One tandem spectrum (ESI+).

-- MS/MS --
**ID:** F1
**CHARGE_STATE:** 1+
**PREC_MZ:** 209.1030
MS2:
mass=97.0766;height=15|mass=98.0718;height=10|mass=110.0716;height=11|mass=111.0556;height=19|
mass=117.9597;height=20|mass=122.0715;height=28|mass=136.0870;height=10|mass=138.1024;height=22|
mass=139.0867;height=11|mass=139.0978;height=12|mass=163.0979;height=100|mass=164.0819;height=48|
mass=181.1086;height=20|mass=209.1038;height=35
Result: Ion C9H13N4O2+, likely [M+H]+ of C9H12N4O2; structure open. Retention 19.5 min.
Peaks:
97.0766 C5H9N2+
98.0718 C4H8N3+
110.0716 C5H8N3+
111.0556 C5H7N2O+
122.0715 C6H8N3+
136.0870 C7H10N3+
138.1024 C7H12N3+
139.0867 C7H11N2O+
139.0978 C6H11N4+
163.0979 C8H11N4+
164.0819 C8H10N3O+
181.1086 C8H13N4O+
209.1038 C9H13N4O2+ (precursor)

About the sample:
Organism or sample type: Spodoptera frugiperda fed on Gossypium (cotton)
Acquired on: Q Exactive
Preparation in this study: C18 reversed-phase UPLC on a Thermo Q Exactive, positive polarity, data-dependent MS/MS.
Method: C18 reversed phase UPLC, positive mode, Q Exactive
Material: larval midgut content
Dataset: Massive Cotton pos gutcontent faeces
